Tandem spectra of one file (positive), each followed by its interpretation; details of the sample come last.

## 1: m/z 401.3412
401.3416 100 precursor
383.3309 97 C27H43O+ loss of H2O
177.1274 66 C12H17O+
95.0855 58 C7H11+
159.1169 55 C12H15+
207.2107 39 C15H27+
133.1012 38
109.1012 35 C8H13+
219.2108 32 C16H27+
365.3204 31 C27H41+ loss of 2 H2O
135.1168 30
107.0855 29 C8H11+
81.0701 28 C6H9+
157.1013 21 C12H13+
119.0855 19 C9H11+
121.1011 19
123.1168 17 C9H15+
83.0856 17 C6H11+
69.0702 17 C5H9+
149.1325 14 C11H17+
105.0699 13 C8H9+
93.0700 13 C7H9+
147.1168 13 C11H15+
195.1379 13 C12H19O2+
91.0542 12 C7H7+
117.0698 12 C9H9+
97.1012 12 C7H13+
145.1011 11 C11H13+
57.0704 11 C4H9+
173.1326 11 C13H17+
131.0855 11 C10H11+
97.0648 10 C6H9O+
384.3344 10
111.1168 10 C8H15+
163.1481 9 C12H19+
163.1117 9 C11H15O+
Identity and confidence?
Composition C27H45O2+; not identified further. Confidence 1.00. Retention time: 5.9 min.

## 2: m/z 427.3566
95.0855 100 C7H11+
109.1012 86 C8H13+
427.3570 76 precursor
81.0700 57 C6H9+
147.1168 50 C11H15+
135.1167 50
123.1167 46 C9H15+
107.0855 43 C8H11+
205.1949 41 C15H25+
187.1481 40 C14H19+
205.1588 39 C14H21O+
121.1011 38
69.0702 36 C5H9+
133.1011 36
409.3463 32 C29H45O+ loss of H2O
161.1325 32 C12H17+
149.1325 32 C11H17+
119.0855 29 C9H11+
137.1325 29 C10H17+
217.1951 27 C16H25+
191.1793 26 C14H23+
145.1012 26 C11H13+
163.1481 25 C12H19+
185.1324 22 C14H17+
93.0699 20 C7H9+
165.0910 19 C10H13O2+
105.0698 19 C8H9+
159.1168 19 C12H15+
83.0856 18 C6H11+
391.3356 17 C29H43+ loss of 2 H2O
175.1481 17 C13H19+
173.1325 16 C13H17+
111.0804 16 C7H11O+
201.1636 14 C15H21+
203.1794 13 C15H23+
97.1012 13 C7H13+
What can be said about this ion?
Composition C29H47O2+; not identified further. Confidence 0.97. Retention time: 5.9 min.

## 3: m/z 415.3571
415.3572 100 precursor
173.1325 69 C13H17+
95.0855 67 C7H11+
191.1429 55 C13H19O+
207.2107 50 C15H27+
133.1011 40
109.1012 39 C8H13+
397.3466 36 C28H45O+ loss of H2O
81.0700 36 C6H9+
219.2108 36 C16H27+
149.1325 35 C11H17+
107.0855 30 C8H11+
121.1012 27
147.1168 24 C11H15+
123.1168 23 C9H15+
119.0855 22 C9H11+
379.3359 22 C28H43+ loss of 2 H2O
131.0855 21 C10H11+
69.0702 18 C5H9+
135.1168 17
83.0857 17 C6H11+
171.1168 16 C13H15+
105.0699 16 C8H9+
93.0699 14 C7H9+
145.1012 13 C11H13+
97.1012 13 C7H13+
163.1481 13 C12H19+
161.1325 12 C12H17+
159.1169 11 C12H15+
57.0704 11 C4H9+
99.0804 11 C6H11O+
97.0648 10 C6H9O+
137.1325 10 C10H17+
111.0804 9 C7H11O+
209.1534 9 C13H21O2+
111.1168 8 C8H15+
Annotation?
Ion formula probably C28H47O2+. Confidence 0.75. Retention time: 6.0 min.

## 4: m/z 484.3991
99.0441 100 C5H7O2+
211.1329 78 C12H19O3+
193.1223 70 C12H17O2+
175.1118 52 C12H15O+
133.1012 46
101.0597 41 C5H9O2+
113.0597 33 C6H9O2+
85.0649 32 C5H9O+
147.1169 19 C11H15+
129.0546 15 C6H9O3+
157.1013 14 C12H13+
105.0699 12 C8H9+
55.0547 12 C4H7+
151.1118 11 C10H15O+
165.1275 10 C11H17O+
119.0855 8 C9H11+
81.0701 8 C6H9+
83.0857 8 C6H11+
95.0855 7 C7H11+
83.0493 7 C5H7O+
125.0597 5 C7H9O2+
93.0700 5 C7H9+
447.3468 5
79.0544 4 C6H7+
107.0855 4
67.0546 4
97.0649 4
71.0495 4
131.0704 3
121.1012 3
111.0804 3
109.1012 2
109.0648 2
149.0960 2
95.0492 2
123.1167 2
What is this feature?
Ion C28H54NO5+, likely [M+NH4]+ of C28H50O5; structure open. Confidence 0.96. Retention time: 6.0 min.

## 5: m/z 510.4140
99.0441 100 C5H7O2+
211.1329 79 C12H19O3+
193.1224 72 C12H17O2+
175.1118 54 C12H15O+
133.1012 48
101.0598 39 C5H9O2+
85.0649 34 C5H9O+
113.0597 34 C6H9O2+
147.1168 19 C11H15+
129.0546 17 C6H9O3+
55.0548 15 C4H7+
151.1119 13 C10H15O+
157.1014 13 C12H13+
105.0699 12 C8H9+
81.0700 11 C6H9+
165.1275 10 C11H17O+
83.0857 10 C6H11+
104.1070 10
95.0856 10 C7H11+
119.0855 8 C9H11+
83.0493 7 C5H7O+
93.0700 6 C7H9+
447.3470 6 C28H47O4+ loss of C2H9NO
67.0546 5 C5H7+
125.0598 5 C7H9O2+
107.0856 5 C8H11+
109.1012 5 C8H13+
79.0544 5 C6H7+
131.0705 4 C6H11O3+
121.1010 4
89.0597 4
149.0963 4
71.0495 4
97.0647 4
57.0704 4
111.0806 3
Which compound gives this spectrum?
Ion C30H56NO5+, likely [M+NH4]+ of C30H52O5; structure open. Confidence 0.92. Retention time: 6.0 min.

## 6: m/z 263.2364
263.2368 100 precursor
95.0856 67 C7H11+
245.2264 65 C18H29+ loss of H2O
81.0701 59 C6H9+
109.1013 45 C8H13+
67.0546 32 C5H7+
121.1012 24
133.1012 22
123.1168 21 C9H15+
119.0855 21 C9H11+
93.0700 19 C7H9+
147.1170 18 C11H15+
161.1327 18 C12H17+
135.1168 17
165.1640 15 C12H21+ loss of C6H10O
107.0854 15 C8H11+
149.1325 15 C11H17+
57.0704 13 C4H9+
163.1480 13 C12H19+
83.0857 13 C6H11+
175.1485 12 C13H19+ loss of C5H12O
69.0702 12 C5H9+
71.0859 11 C5H11+
137.1326 11 C10H17+
79.0544 9 C6H7+
91.0542 9 C7H7+
179.1798 9 C13H23+ loss of C5H8O
105.0698 9 C8H9+
97.1012 9 C7H13+
97.0647 8 C6H9O+
151.1478 8 C11H19+
189.1636 7 C14H21+ loss of C4H10O
85.0649 6 C5H9O+
111.0804 5 C7H11O+
85.1012 5 C6H13+
55.0548 5 C4H7+
Annotation?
Composition C18H31O+; not identified further. May be an in-source fragment. Confidence 1.00. Retention time: 6.0 min.

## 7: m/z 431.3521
413.3410 100 C28H45O2+ loss of H2O
431.3551 57 precursor
395.3306 52 C28H43O+ loss of 2 H2O
285.2572 25 C21H33+
95.0856 23 C7H11+
319.2632 22 C21H35O2+
331.2992 21 C23H39O+
119.0855 20 C9H11+
111.0804 18 C7H11O+
107.0855 17 C8H11+
109.1013 16 C8H13+
121.1012 15
371.3312 15 C26H43O+ loss of C2H4O2
93.0699 15 C7H9+
133.1011 15
81.0701 15 C6H9+
83.0857 14 C6H11+
69.0702 14 C5H9+
145.1012 14 C11H13+
414.3446 13
135.0804 13 C9H11O+
135.1167 12
149.0962 11 C10H13O+
163.1118 11 C11H15O+
289.2521 10 C20H33O+
57.0704 10 C4H9+
109.0647 10 C7H9O+
159.1171 10 C12H15+
147.1167 10 C11H15+
71.0858 10 C5H11+
97.1012 9 C7H13+
171.1171 9 C13H15+
85.0649 9 C5H9O+
105.0699 8 C8H9+
173.1324 8 C13H17+
101.0597 7 C5H9O2+
Which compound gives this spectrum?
Composition C28H47O3+; not identified further. Confidence 1.00. Retention time: 6.0 min.

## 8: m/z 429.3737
411.3623 100 C29H47O+ loss of H2O
133.1011 66
95.0855 64 C7H11+
109.1012 53 C8H13+
111.0804 49 C7H11O+
393.3518 44 C29H45+ loss of 2 H2O
289.2520 41 C20H33O+
185.1324 40 C14H17+
123.1168 40 C9H15+
125.0960 35 C8H13O+
147.1168 22 C11H15+
81.0700 21 C6H9+
429.3774 21 precursor
161.1325 20 C12H17+
135.1168 20
121.1011 19
159.1169 19 C12H15+
69.0702 17 C5H9+
107.0855 17 C8H11+
83.0856 16 C6H11+
177.1274 15 C12H17O+
317.2827 14 C22H37O+
137.1324 14 C10H17+
149.1324 13 C11H17+
151.1117 13 C10H15O+
163.1118 12 C11H15O+
97.1011 12 C7H13+
105.0698 12 C8H9+
119.0854 12 C9H11+
57.0704 11 C4H9+
145.1013 11 C11H13+
291.2677 11 C20H35O+
149.0963 11 C10H13O+
165.0912 11 C10H13O2+
71.0858 10 C5H11+
412.3664 10
What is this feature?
Ion C29H49O2+, likely [M+H]+ of C29H48O2; structure open. Confidence 0.91. Retention time: 6.1 min.

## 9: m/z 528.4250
209.1172 100 C12H17O3+
81.0700 46 C6H9+
167.1067 41 C10H15O2+
493.3886 36 C30H53O5+ loss of H2O + NH3
191.1066 29 C12H15O2+
149.0961 21 C10H13O+
163.1118 17 C11H15O+
101.0597 17 C5H9O2+
227.1279 14 C12H19O4+
129.0546 10 C6H9O3+
109.1012 9 C8H13+
121.1011 7
99.0441 7 C5H7O2+
95.0855 6 C7H11+
181.1223 6 C11H17O2+
125.0597 6 C7H9O2+
145.1012 5 C11H13+
119.0855 5 C9H11+
107.0854 5 C8H11+
57.0704 4 C4H9+
131.0855 4 C10H11+
55.0547 4 C4H7+
71.0858 4 C5H11+
83.0492 4 C5H7O+
97.0646 4
111.0805 4
135.1168 3
197.1173 3
121.0648 3
79.0544 3
173.0958 3
447.3466 3
139.0752 3
85.1014 3
101.0233 3
99.0806 3
What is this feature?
Ion C30H58NO6+, likely [M+NH4]+ of C30H54O6; structure open. Confidence 0.96. Retention time: 6.1 min.

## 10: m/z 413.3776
395.3673 100 C29H47+ loss of H2O
95.0855 35 C7H11+
187.1481 30 C14H19+
413.3784 28 precursor
109.1012 28 C8H13+
241.1950 27 C18H25+
175.1481 25 C13H19+
161.1325 22 C12H17+
229.1950 20 C17H25+
69.0702 20 C5H9+
121.1012 19
133.1011 19
83.0856 19 C6H11+
215.1796 18 C16H23+
119.0855 17 C9H11+
81.0700 17 C6H9+
173.1326 17 C13H17+
135.1168 16
97.1012 16 C7H13+
107.0855 15 C8H11+
147.1168 15 C11H15+
159.1169 14 C12H15+
227.1795 14 C17H23+
145.1012 13 C11H13+
111.1169 13 C8H15+
123.1168 13 C9H15+
201.1637 12 C15H21+
57.0704 11 C4H9+
396.3708 11
149.1326 10 C11H17+
273.2574 10 C20H33+
71.0858 10 C5H11+
243.2105 10 C18H27+
213.1639 9 C16H21+
189.1637 8 C14H21+
259.2054 8 C18H27O+
Best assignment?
Composition C29H49O+; not identified further. Confidence 0.99. Retention time: 6.1 min.
Candidates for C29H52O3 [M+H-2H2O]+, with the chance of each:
- CCC(CCC(C)C1CCC2C3CC(O)C4(O)CC(O)CCC4(C)C3CCC12C)C(C)C: 0.06
- CCC(CCC(C)C1CCC2C3C(O)CC4(O)CC(O)CCC4(C)C3CCC12C)C(C)C: 0.04
- not listed: 0.90

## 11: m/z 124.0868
124.0870 100 precursor
82.0527 30
83.0605 28 C4H7N2+ loss of C2H3N
81.0449 24 C4H5N2+ loss of C2H5N
56.0500 7 C3H6N+ loss of C3H4N2
96.0683 4
54.0344 4 C3H4N+ loss of C3H6N2
107.0602 4 C6H7N2+ loss of NH3
95.0605 3 C5H7N2+ loss of CH3N
81.0699 2
84.0446 2
97.0762 2 C5H9N2+ loss of HCN
69.0703 1
70.0656 1
What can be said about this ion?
Composition C6H10N3+; not identified further. Confidence 1.00. Retention time: 6.2 min.

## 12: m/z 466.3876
99.0441 100 C5H7O2+
133.1011 83
193.1223 61 C12H17O2+
175.1118 52 C12H15O+
105.0699 35 C8H9+
147.1168 32 C11H15+
157.1012 24 C12H13+
119.0855 20 C9H11+
55.0547 18 C4H7+
101.0597 17 C5H9O2+
85.0285 15 C4H5O2+
79.0544 14 C6H7+
93.0699 14 C7H9+
83.0493 9 C5H7O+
71.0494 6 C4H7O+
142.0775 6
89.0598 5
466.3814 5
239.1485 4
81.0700 4 C6H9+
447.3460 4
95.0855 4
119.0492 4
131.0857 4
71.0858 4
73.0287 4
107.0854 4
57.0703 3
184.1332 3
59.0496 3
91.0544 3
69.0702 3
97.0648 3
85.1012 2
147.0807 2
97.1012 2
What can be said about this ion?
Ion C28H52NO4+, likely [M+NH4]+ of C28H48O4; structure open. Confidence 0.96. Retention time: 6.2 min.

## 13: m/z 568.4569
195.1015 100 C11H15O3+
167.1067 62 C10H15O2+
151.1118 28 C10H15O+
277.1791 28 C17H25O3+
149.0962 26 C10H13O+
125.0961 25 C8H13O+
183.1017 25 C10H15O3+
153.0910 24 C9H13O2+
295.1896 24 C17H27O4+
133.1011 21
145.1012 19 C11H13+
177.0910 14 C11H13O2+
119.0855 14 C9H11+
259.1691 14 C17H23O2+
213.1120 13 C11H17O4+
139.1117 13 C9H15O+
139.0755 11 C8H11O2+
107.0855 11 C8H11+
81.0700 11 C6H9+
135.0804 10 C9H11O+
111.0804 10 C7H11O+
121.1011 10
165.0911 10 C10H13O2+
109.1012 10 C8H13+
101.0597 9 C5H9O2+
95.0856 9 C7H11+
93.0699 8 C7H9+
159.1170 8 C12H15+
105.0699 7 C8H9+
169.0860 7 C9H13O3+
241.1587 7 C17H21O+
151.0755 7 C9H11O2+
157.1013 6 C12H13+
447.3461 5
109.0648 5 C7H9O+
171.1168 5 C13H15+
Identity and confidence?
Ion C33H62NO6+, likely [M+NH4]+ of C33H58O6; structure open. Confidence 0.98. Retention time: 6.2 min.

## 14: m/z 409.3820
109.1012 100 C8H13+
409.3810 98 precursor
191.1794 95 C14H23+
95.0855 93 C7H11+
149.1326 71 C11H17+
123.1168 54 C9H15+
135.1168 53
81.0701 53 C6H9+
121.1012 48
163.1482 47 C12H19+
107.0855 38 C8H11+
217.1952 37 C16H25+
137.1325 33 C10H17+
203.1795 33 C15H23+
205.1952 30 C15H25+
147.1169 23 C11H15+
219.2109 22 C16H27+
69.0702 22 C5H9+
161.1325 21 C12H17+
189.1636 20 C14H21+
93.0699 18 C7H9+
83.0857 16 C6H11+
119.0856 14 C9H11+
177.1639 14 C13H21+
97.1012 13 C7H13+
271.2419 13 C20H31+
133.1011 13
175.1482 12 C13H19+
231.2108 11 C17H27+
257.2266 10 C19H29+
67.0547 9 C5H7+
111.1169 9 C8H15+
57.0704 8 C4H9+
105.0699 8 C8H9+
159.1170 7 C12H15+
187.1483 7 C14H19+
Which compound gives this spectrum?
Composition C30H49+; not identified further. Confidence 1.00. Retention time: 6.2 min.

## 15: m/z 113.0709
83.0605 100 C4H7N2+ loss of CH2O
113.0709 11 precursor
54.0343 11 C3H4N+ loss of C2H5NO
71.0607 11 C3H7N2+ loss of C2H2O
95.0604 6 C5H7N2+ loss of H2O
70.0655 6 C4H8N+ loss of HNCO
96.0807 4
85.0760 2
70.0528 2
68.0498 2
69.0451 2
What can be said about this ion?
Ion C5H9N2O+, likely [M+H]+ of C5H8N2O; structure open. Confidence 0.76. Retention time: 6.2 min.

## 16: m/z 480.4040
111.0441 100 C6H7O2+
161.0961 52 C11H13O+
179.1067 50 C11H15O2+
133.1012 38
107.0855 17 C8H11+
97.0284 10 C5H5O2+
81.0700 10 C6H9+
93.0699 9 C7H9+
105.0699 7 C8H9+
143.0857 6 C11H11+
135.1169 6
151.1118 5 C10H15O+
121.1012 4
69.0338 4
69.0702 3
447.3462 3
123.1168 3
119.0855 3
180.1103 2
146.0730 2
91.0543 2
79.0545 2
Which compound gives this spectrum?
Ion C29H54NO4+, likely [M+NH4]+ of C29H50O4; structure open. Confidence 0.98. Retention time: 6.3 min.

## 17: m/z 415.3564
151.0753 100 C9H11O2+
177.0910 31 C11H13O2+
191.1065 24 C12H15O2+
205.1223 16 C13H17O2+
415.3559 6 precursor
165.0910 6 C10H13O2+
57.0704 6 C4H9+
71.0858 5 C5H11+
152.0786 4
135.0803 3
95.0855 3
149.0961 3
69.0702 3
219.1380 3
85.1012 3
150.0675 3
83.0856 2
81.0700 2
97.1012 2
What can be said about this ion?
Composition C28H47O2+; not identified further. Confidence 0.99. Retention time: 6.5 min.
Candidates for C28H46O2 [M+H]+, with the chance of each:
- CC(C)=CCCC(C)CCCC(C)CCCC1(C)CCc2cc(O)c(C)c(C)c2O1: 0.15
- CC(C)=CCCC(C)CCCC(C)CCCC1(C)CCc2c(C)c(O)cc(C)c2O1: 0.07
- not listed: 0.78

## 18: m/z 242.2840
242.2843 100 precursor
57.0704 38 C4H9+
71.0858 28 C5H11+
178.9600 19
85.1012 19 C6H13+
202.1085 11
220.1195 11
114.9563 10
161.0823 10
132.9663 7
95.0856 3
201.9759 3
123.0805 3
196.9714 2
93.0699 2
167.1072 2
81.0701 2
222.0790 2
111.0807 2
109.1017 2
107.0863 2
84.0810 2
Identity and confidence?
Composition C16H36N+; not identified further. Confidence 1.00. Retention time: 6.5 min.

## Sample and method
Organism: Homo sapiens
MS platform: Q Exactive
Method: C18 positive ESI, Q Exactive
Extract: ethanol-water (9:1)
Clinical group: healthy
Material: feces
Study: Amerindians UrbanizationGradient
Repository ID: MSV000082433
